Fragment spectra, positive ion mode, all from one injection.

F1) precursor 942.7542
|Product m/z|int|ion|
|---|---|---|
|91.0539|32|C7H7+|
|93.0696|22|C7H9+|
|95.0853|29|C7H11+|
|105.0697|23|C8H9+|
|117.0698|20|C9H9+|
|119.0855|30|C9H11+|
|121.1011|23|C9H13+|
|131.0855|26|C10H11+|
|133.1012|25|C10H13+|
|145.1012|19|C11H13+|
|203.1793|20|C15H23+|
|317.2085|100||
|337.2737|34|C21H37O3+|
|647.5021|21|C43H67O4+|
What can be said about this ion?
triacylglycerol; TG 58:11; C61H96O6; [M+NH4]+. Only the total of carbons and double bonds is known. Eluted at 1571 s.

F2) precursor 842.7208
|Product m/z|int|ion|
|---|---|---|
|93.0696|9|C7H9+|
|95.0853|22|C7H11+|
|109.1011|18|C8H13+|
|121.1012|21|C9H13+|
|123.1168|12|C9H15+|
|135.1169|17|C10H15+|
|149.1326|9|C11H17+|
|209.1903|9|C14H25O+|
|237.2214|10|C16H29O+|
|263.2370|15|C18H31O+|
|545.4565|100|C35H61O4+|
|547.4727|31|C35H63O4+|
|571.4721|45|C37H63O4+|
|599.5042|46|C39H67O4+|
Which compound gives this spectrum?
Lipid: TG 50:5 (C53H92O6, [M+NH4]+). Eluted at 1574 s.

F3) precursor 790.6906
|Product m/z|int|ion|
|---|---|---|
|95.0853|54|C7H11+|
|109.1011|42|C8H13+|
|121.1012|29|C9H13+|
|135.1169|26|C10H15+|
|163.1482|25|C12H19+|
|491.4099|60|C31H55O4+|
|493.4255|100|C31H57O4+|
|495.4408|82|C31H59O4+|
|517.4254|94|C33H57O4+|
|519.4411|37|C33H59O4+|
|545.4563|55|C35H61O4+|
|547.4729|26|C35H63O4+|
|573.4877|54|C37H65O4+|
|575.5033|85|C37H67O4+|
Annotation?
Lipid: TG 46:3 (C49H88O6, [M+NH4]+). Only the total of carbons and double bonds is known. Eluted at 1575 s.

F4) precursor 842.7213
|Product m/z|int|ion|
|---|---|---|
|93.0696|15|C7H9+|
|95.0853|36|C7H11+|
|107.0854|15|C8H11+|
|109.1010|25|C8H13+|
|121.1012|28|C9H13+|
|123.1168|16|C9H15+|
|135.1169|24|C10H15+|
|261.2213|20|C18H29O+|
|263.2366|16|C18H31O+|
|545.4564|93|C35H61O4+|
|547.4725|100|C35H63O4+|
|571.4720|35|C37H63O4+|
|597.4884|54|C39H65O4+|
|599.5032|22|C39H67O4+|
Annotation?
Lipid: TG 50:5 (C53H92O6, [M+NH4]+). Sum composition; the individual chains are not resolved. Eluted at 1580 s.

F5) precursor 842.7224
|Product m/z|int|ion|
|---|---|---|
|95.0853|81|C7H11+|
|109.1011|52|C8H13+|
|119.0856|35|C9H11+|
|121.1012|60|C9H13+|
|133.1013|36|C10H13+|
|135.1170|43|C10H15+|
|161.1324|37|C12H17+|
|521.4566|92|C33H61O4+|
|545.4572|60|C35H61O4+|
|547.4728|96|C35H63O4+|
|549.4883|100|C35H65O4+|
|569.4564|47|C37H61O4+|
|571.4732|60|C37H63O4+|
|597.4883|51|C39H65O4+|
Annotation?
triacylglycerol; TG 50:5; C53H92O6; [M+NH4]+. Eluted at 1590 s.

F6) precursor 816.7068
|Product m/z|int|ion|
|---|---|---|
|95.0853|49|C7H11+|
|109.1010|42|C8H13+|
|121.1011|29|C9H13+|
|123.1167|24|C9H15+|
|184.0733|72||
|285.2425|31|C17H33O3+|
|313.2737|34|C19H37O3+|
|495.4404|100|C31H59O4+|
|523.4722|43|C33H63O4+|
|543.4408|66|C35H59O4+|
|545.4559|25|C35H61O4+|
|549.4879|63|C35H65O4+|
|571.4724|40|C37H63O4+|
|575.5028|31|C37H67O4+|
What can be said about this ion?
Level 3: TG 48:4 | C51H90O6 | [M+NH4]+. Eluted at 1591 s.

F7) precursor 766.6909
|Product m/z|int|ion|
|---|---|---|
|95.0853|37|C7H11+|
|97.1010|12|C7H13+|
|109.1011|26|C8H13+|
|123.1169|14|C9H15+|
|183.1743|14|C12H23O+|
|211.2057|13|C14H27O+|
|265.2527|15|C18H33O+|
|467.4095|92|C29H55O4+|
|493.4256|100|C31H57O4+|
|495.4409|50|C31H59O4+|
|521.4564|82|C33H61O4+|
|523.4727|17|C33H63O4+|
|549.4883|71|C35H65O4+|
|577.5198|41|C37H69O4+|
Best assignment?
Level 3: TG 44:1 | C47H88O6 | [M+NH4]+. Sum composition; the individual chains are not resolved. Eluted at 1595 s.

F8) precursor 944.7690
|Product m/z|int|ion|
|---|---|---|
|91.0539|96|C7H7+|
|93.0696|67|C7H9+|
|95.0852|99|C7H11+|
|105.0697|73|C8H9+|
|109.1010|61|C8H13+|
|117.0698|57|C9H9+|
|119.0854|96|C9H11+|
|121.1011|76|C9H13+|
|131.0854|81|C10H11+|
|133.1012|93|C10H13+|
|203.1792|83|C15H23+|
|337.2737|79|C21H37O3+|
|339.2892|100|C21H39O3+|
|623.5032|93|C41H67O4+|
What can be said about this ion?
triacylglycerol; TG 58:10; C61H98O6; [M+NH4]+. Sum composition; the individual chains are not resolved. Eluted at 1599 s.

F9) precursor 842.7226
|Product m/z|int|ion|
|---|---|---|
|93.0696|17|C7H9+|
|95.0853|39|C7H11+|
|109.1011|29|C8H13+|
|119.0854|17|C9H11+|
|121.1011|24|C9H13+|
|123.1168|18|C9H15+|
|135.1168|20|C10H15+|
|285.2417|18|C17H33O3+|
|313.2736|30|C19H37O3+|
|521.4563|36|C33H61O4+|
|523.4725|50|C33H63O4+|
|545.4566|34|C35H61O4+|
|569.4562|43|C37H61O4+|
|575.5030|100|C37H67O4+|
Annotation?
Lipid: TG 50:5 (C53H92O6, [M+NH4]+). Sum composition; the individual chains are not resolved. Eluted at 1599 s.

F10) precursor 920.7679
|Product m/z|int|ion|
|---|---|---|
|91.0540|25|C7H7+|
|93.0697|23|C7H9+|
|95.0853|43|C7H11+|
|105.0698|23|C8H9+|
|109.1011|28|C8H13+|
|119.0856|27|C9H11+|
|121.1012|29|C9H13+|
|133.1013|30|C10H13+|
|135.1169|22|C10H15+|
|203.1795|32|C15H23+|
|263.2370|29|C18H31O+|
|337.2738|55|C21H37O3+|
|599.5043|100|C39H67O4+|
|623.5038|58|C41H67O4+|
Best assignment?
Lipid: TG 56:8 (C59H98O6, [M+NH4]+). Sum composition; the individual chains are not resolved. Eluted at 1600 s.

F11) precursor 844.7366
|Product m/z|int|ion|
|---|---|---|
|95.0853|15|C7H11+|
|109.1011|10|C8H13+|
|121.1012|12|C9H13+|
|123.1169|9|C9H15+|
|135.1170|12|C10H15+|
|137.1325|6|C10H17+|
|149.1326|6|C11H17+|
|219.2107|6|C16H27+|
|237.2215|18|C16H29O+|
|263.2371|10|C18H31O+|
|545.4564|12|C35H61O4+|
|547.4728|75|C35H63O4+|
|573.4880|100|C37H65O4+|
|601.5192|11|C39H69O4+|
Which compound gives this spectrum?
Level 3: TG 50:4 | C53H94O6 | [M+NH4]+. Only the total of carbons and double bonds is known. Eluted at 1600 s.

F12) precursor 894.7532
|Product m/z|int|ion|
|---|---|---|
|547.4883|6|C39H63O+|
|573.5307|79||
|575.5214|70||
|595.5077|8|C40H67O3+|
|597.5084|17|C36H69O6+|
|599.5337|13||
|601.5424|5||
|621.6049|16||
|623.5464|19||
|859.8078|6||
|877.7499|100|C57H99NO5+•|
What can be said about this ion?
Ion formula C57H100NO6+; adduct and structure open. Eluted at 1603 s.

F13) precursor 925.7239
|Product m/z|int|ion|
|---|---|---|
|95.0852|2|C7H11+|
|121.1012|1|C9H13+|
|263.2373|2|C18H31O+|
|327.2295|2|C20H32NaO2+|
|337.2736|3|C21H37O3+|
|595.4709|1||
|599.5042|9|C39H67O4+|
|621.4855|13||
|623.5032|8||
|643.4686|2|C41H64NaO4+|
|645.4852|21||
|647.5021|3||
|669.4818|1||
|925.7254|100|C59H98NaO6+ precursor|
What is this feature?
C59H98NaO6+; most likely C59H98O6 as [M+Na]+. No structure assigned. Eluted at 1603 s.

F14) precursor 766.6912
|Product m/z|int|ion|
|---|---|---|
|95.0853|32|C7H11+|
|109.1010|20|C8H13+|
|121.1012|12|C9H13+|
|155.1432|12|C10H19O+|
|239.2369|14|C16H31O+|
|465.3946|12|C29H53O4+|
|467.4094|68|C29H55O4+|
|493.4254|100|C31H57O4+|
|495.4409|27|C31H59O4+|
|521.4564|39|C33H61O4+|
|523.4727|16|C33H63O4+|
|549.4884|27|C35H65O4+|
|551.5036|22|C35H67O4+|
|577.5197|41|C37H69O4+|
What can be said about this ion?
Lipid: TG 44:1 (C47H88O6, [M+NH4]+). Only the total of carbons and double bonds is known. Eluted at 1604 s.

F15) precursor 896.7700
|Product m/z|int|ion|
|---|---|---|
|95.0853|16|C7H11+|
|107.0854|5|C8H11+|
|109.1010|10|C8H13+|
|121.1012|7|C9H13+|
|123.1168|8|C9H15+|
|133.1013|5|C10H13+|
|135.1169|6|C10H15+|
|161.1325|5|C12H17+|
|175.1482|4|C13H19+|
|245.2265|5|C18H29+|
|263.2369|17|C18H31O+|
|337.2737|6|C21H37O3+|
|599.5039|100|C39H67O4+|
|600.5075|10||
What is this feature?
[M+NH4]+ of TG 54:6, C57H98O6 (rule-based lipid annotation). Sum composition; the individual chains are not resolved. Eluted at 1609 s.

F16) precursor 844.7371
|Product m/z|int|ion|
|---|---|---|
|95.0853|31|C7H11+|
|109.1010|22|C8H13+|
|121.1011|19|C9H13+|
|123.1167|15|C9H15+|
|135.1169|19|C10H15+|
|261.2209|12|C18H29O+|
|263.2371|16|C18H31O+|
|545.4559|25|C35H61O4+|
|547.4722|100|C35H63O4+|
|549.4881|61|C35H65O4+|
|571.4718|37|C37H63O4+|
|573.4873|50|C37H65O4+|
|575.5021|12|C37H67O4+|
|599.5035|52|C39H67O4+|
Best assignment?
triacylglycerol; TG 50:4; C53H94O6; [M+NH4]+. Eluted at 1611 s.

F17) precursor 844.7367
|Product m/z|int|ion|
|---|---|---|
|93.0696|16|C7H9+|
|95.0853|35|C7H11+|
|109.1011|23|C8H13+|
|121.1011|27|C9H13+|
|135.1168|24|C10H15+|
|163.1482|19|C12H19+|
|313.2739|24|C19H37O3+|
|545.4565|27|C35H61O4+|
|547.4723|37|C35H63O4+|
|549.4881|100|C35H65O4+|
|571.4720|56|C37H63O4+|
|573.4880|44|C37H65O4+|
|575.5034|24|C37H67O4+|
|599.5033|18|C39H67O4+|
Best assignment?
Lipid: TG 50:4 (C53H94O6, [M+NH4]+). Eluted at 1619 s.

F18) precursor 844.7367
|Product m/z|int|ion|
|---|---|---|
|261.1830|5||
|521.4975|7||
|545.4542|13|C35H61O4+|
|547.4624|22||
|549.4520|92|C34H61O5+|
|551.5022|7|C35H67O4+|
|571.4976|39|C37H65NO3+•|
|573.4777|29||
|575.4797|18||
|599.5029|14|C39H67O4+|
|601.5177|10|C39H69O4+|
|603.5172|8||
|809.6897|16||
|827.7102|100|C53H95O6+ loss of NH3|
Annotation?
Ion formula C53H98NO6+; adduct and structure open. Likely class: Glycerolipids. Eluted at 1620 s.

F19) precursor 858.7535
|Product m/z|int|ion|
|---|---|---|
|559.4889|9||
|561.4754|61|C35H63NO4+•|
|563.4581|7||
|573.4745|13|C36H63NO4+•|
|585.5358|5||
|587.4996|13||
|599.4839|43||
|601.5073|5||
|823.7060|8||
|841.7291|100|C54H97O6+ loss of NH3|
What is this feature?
Ion formula C54H100NO6+; adduct and structure open. Eluted at 1622 s.

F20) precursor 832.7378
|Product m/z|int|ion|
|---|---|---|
|95.0852|30|C7H11+|
|109.1009|24|C8H13+|
|121.1011|18|C9H13+|
|123.1167|17|C9H15+|
|135.1167|15|C10H15+|
|533.4565|22|C34H61O4+|
|535.4720|100|C34H63O4+|
|537.4873|20|C34H65O4+|
|547.4720|30|C35H63O4+|
|559.4724|32|C36H63O4+|
|561.4874|60|C36H65O4+|
|573.4877|51|C37H65O4+|
|575.5034|22|C37H67O4+|
|587.5043|26|C38H67O4+|
Best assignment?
[M+NH4]+ of TG 49:3, C52H94O6 (rule-based lipid annotation). Sum composition; the individual chains are not resolved. Eluted at 1622 s.

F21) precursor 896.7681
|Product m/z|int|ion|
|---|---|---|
|287.2241|5||
|549.5910|7||
|573.5191|5||
|575.5429|100|C41H69N+•|
|597.5032|16||
|599.5105|16||
|601.5396|14|C36H73O6+|
|603.5309|5||
|623.5469|18||
|625.5258|11||
|861.7528|7||
|879.7676|98|C57H101NO5+•|
Identity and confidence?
Ion formula C57H102NO6+; adduct and structure open. Eluted at 1626 s.

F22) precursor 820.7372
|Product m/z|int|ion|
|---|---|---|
|95.0852|15|C7H11+|
|97.1009|8|C7H13+|
|109.1010|12|C8H13+|
|121.1011|12|C9H13+|
|123.1168|8|C9H15+|
|135.1168|11|C10H15+|
|237.2212|16|C16H29O+|
|265.2527|10|C18H33O+|
|521.4560|82|C33H61O4+|
|547.4724|46|C35H63O4+|
|549.4878|100|C35H65O4+|
|575.5027|38|C37H67O4+|
|577.5189|13|C37H69O4+|
|603.5342|12|C39H71O4+|
What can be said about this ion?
triacylglycerol; TG 48:2; C51H94O6; [M+NH4]+. Eluted at 1627 s.

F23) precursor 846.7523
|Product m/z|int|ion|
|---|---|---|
|95.0852|24|C7H11+|
|97.1010|8|C7H13+|
|109.1009|18|C8H13+|
|121.1011|14|C9H13+|
|123.1167|13|C9H15+|
|135.1168|13|C10H15+|
|237.2211|14|C16H29O+|
|263.2367|14|C18H31O+|
|265.2521|9|C18H33O+|
|547.4722|52|C35H63O4+|
|549.4876|100|C35H65O4+|
|573.4872|61|C37H65O4+|
|575.5026|75|C37H67O4+|
|601.5186|37|C39H69O4+|
Annotation?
[M+NH4]+ of TG 50:3, C53H96O6 (rule-based lipid annotation). Eluted at 1631 s.

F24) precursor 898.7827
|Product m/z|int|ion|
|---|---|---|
|599.5184|48||
|601.5184|66|C39H69O4+|
|603.5344|5|C39H71O4+|
|863.8194|6||
|881.7594|100|C57H101O6+ loss of NH3|
Annotation?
Ion formula probably C57H104NO6+. Eluted at 1638 s.

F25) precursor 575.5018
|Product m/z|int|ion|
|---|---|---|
|93.0696|13|C7H9+|
|95.0853|73|C7H11+|
|97.1009|18|C7H13+|
|107.0854|11|C8H11+|
|109.1010|49|C8H13+|
|121.1011|21|C9H13+|
|123.1167|33|C9H15+|
|133.1012|10|C10H13+|
|135.1168|19|C10H15+|
|137.1324|16|C10H17+|
|149.1325|11|C11H17+|
|239.2371|12|C16H31O+|
|263.2368|24|C18H31O+|
|575.5027|100|C37H67O4+ precursor|
Annotation?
Ion formula C37H67O4+; adduct and structure open. Eluted at 1638 s.

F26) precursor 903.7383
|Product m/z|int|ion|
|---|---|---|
|95.0853|1|C7H11+|
|109.1010|1|C8H13+|
|123.1168|1|C9H15+|
|135.1168|1|C10H15+|
|263.2369|1|C18H31O+|
|265.2527|1|C18H33O+|
|303.2299|1|C18H32NaO2+|
|599.5042|8|C39H67O4+|
|601.5187|14||
|603.5317|1|C37H72NaO4+|
|621.4855|13||
|623.5011|18||
|625.5163|1||
|903.7408|100|C57H100NaO6+ precursor|
Best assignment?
C57H100NaO6+; most likely C57H100O6 as [M+Na]+. No structure assigned. Likely class: Glycerolipids. Eluted at 1639 s.

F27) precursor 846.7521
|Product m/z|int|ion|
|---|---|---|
|95.0853|25|C7H11+|
|109.1010|18|C8H13+|
|121.1011|15|C9H13+|
|123.1167|15|C9H15+|
|135.1169|14|C10H15+|
|237.2212|10|C16H29O+|
|239.2368|12|C16H31O+|
|313.2734|11|C19H37O3+|
|547.4724|29|C35H63O4+|
|549.4880|79|C35H65O4+|
|551.5037|29|C35H67O4+|
|573.4875|100|C37H65O4+|
|575.5031|57|C37H67O4+|
|601.5189|19|C39H69O4+|
Best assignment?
[M+NH4]+ of TG 50:3, C53H96O6 (rule-based lipid annotation). Eluted at 1642 s.

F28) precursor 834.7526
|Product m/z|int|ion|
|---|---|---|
|95.0853|35|C7H11+|
|97.1009|15|C7H13+|
|109.1010|26|C8H13+|
|121.1011|20|C9H13+|
|123.1168|18|C9H15+|
|135.1168|18|C10H15+|
|237.2211|15|C16H29O+|
|535.4723|100|C34H63O4+|
|537.4877|54|C34H65O4+|
|549.4880|69|C35H65O4+|
|561.4875|95|C36H65O4+|
|563.5032|92|C36H67O4+|
|575.5031|79|C37H67O4+|
|589.5193|29|C38H69O4+|
What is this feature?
[M+NH4]+ of TG 49:2, C52H96O6 (rule-based lipid annotation). Only the total of carbons and double bonds is known. Eluted at 1644 s.

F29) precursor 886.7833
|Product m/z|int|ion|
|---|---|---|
|95.0852|24|C7H11+|
|97.1009|8|C7H13+|
|109.1010|15|C8H13+|
|121.1011|14|C9H13+|
|123.1167|11|C9H15+|
|135.1167|13|C10H15+|
|149.1324|9|C11H17+|
|251.2367|11|C17H31O+|
|263.2367|15|C18H31O+|
|265.2526|12|C18H33O+|
|587.5037|71|C38H67O4+|
|589.5189|100|C38H69O4+|
|599.5037|18|C39H67O4+|
|601.5185|65|C39H69O4+|
Best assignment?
Level 3: TG 53:4 | C56H100O6 | [M+NH4]+. Sum composition; the individual chains are not resolved. Eluted at 1648 s.

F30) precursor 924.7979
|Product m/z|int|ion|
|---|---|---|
|95.0852|62|C7H11+|
|109.1010|43|C8H13+|
|121.1011|41|C9H13+|
|131.0854|31|C10H11+|
|135.1168|33|C10H15+|
|265.2526|34|C18H33O+|
|339.2892|39|C21H39O3+|
|575.5029|66|C37H67O4+|
|577.5189|79|C37H69O4+|
|601.5195|31|C39H69O4+|
|603.5349|43|C39H71O4+|
|625.5189|88|C41H69O4+|
|627.5346|56|C41H71O4+|
|651.5347|100|C43H71O4+|
What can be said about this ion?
Lipid: TG 56:6 (C59H102O6, [M+NH4]+). Sum composition; the individual chains are not resolved. Eluted at 1651 s.

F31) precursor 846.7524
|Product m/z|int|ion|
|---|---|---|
|95.0852|30|C7H11+|
|109.1010|21|C8H13+|
|121.1011|18|C9H13+|
|123.1167|16|C9H15+|
|239.2366|21|C16H31O+|
|243.2111|16|C18H27+|
|313.2737|42|C19H37O3+|
|523.4722|15|C33H63O4+|
|547.4716|25|C35H63O4+|
|549.4879|36|C35H65O4+|
|551.5034|89|C35H67O4+|
|573.4874|100|C37H65O4+|
|575.5027|27|C37H67O4+|
|577.5189|32|C37H69O4+|
Which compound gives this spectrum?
triacylglycerol; TG 50:3; C53H96O6; [M+NH4]+. Only the total of carbons and double bonds is known. Eluted at 1652 s.

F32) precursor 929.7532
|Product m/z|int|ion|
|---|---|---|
|575.5034|2|C37H67O4+|
|577.5200|4|C37H69O4+|
|597.4860|3||
|599.5023|4||
|603.5353|3|C39H71O4+|
|625.5191|9|C41H69O4+|
|626.5226|3||
|647.5012|13||
|648.5060|4||
|649.5165|4||
|651.5358|6|C43H71O4+|
|673.5175|11|C43H70NaO4+|
|674.5215|4||
|929.7567|100|C59H102NaO6+ precursor|
Which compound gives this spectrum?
Ion formula probably C59H102NaO6+. Eluted at 1652 s.

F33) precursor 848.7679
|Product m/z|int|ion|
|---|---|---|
|95.0853|15|C7H11+|
|97.1010|7|C7H13+|
|109.1011|11|C8H13+|
|111.1167|5|C8H15+|
|121.1011|9|C9H13+|
|123.1169|7|C9H15+|
|135.1169|10|C10H15+|
|237.2214|9|C16H29O+|
|239.2372|7|C16H31O+|
|265.2528|15|C18H33O+|
|549.4882|100|C35H65O4+|
|575.5034|66|C37H67O4+|
|577.5195|57|C37H69O4+|
|603.5355|17|C39H71O4+|
What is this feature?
triacylglycerol; TG 50:2; C53H98O6; [M+NH4]+. Sum composition; the individual chains are not resolved. Eluted at 1657 s.

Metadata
MS platform: LTQ Velos ETD
Run type: pooled QC
Method: LC-MS/MS lipidomics, positive mode
Dataset: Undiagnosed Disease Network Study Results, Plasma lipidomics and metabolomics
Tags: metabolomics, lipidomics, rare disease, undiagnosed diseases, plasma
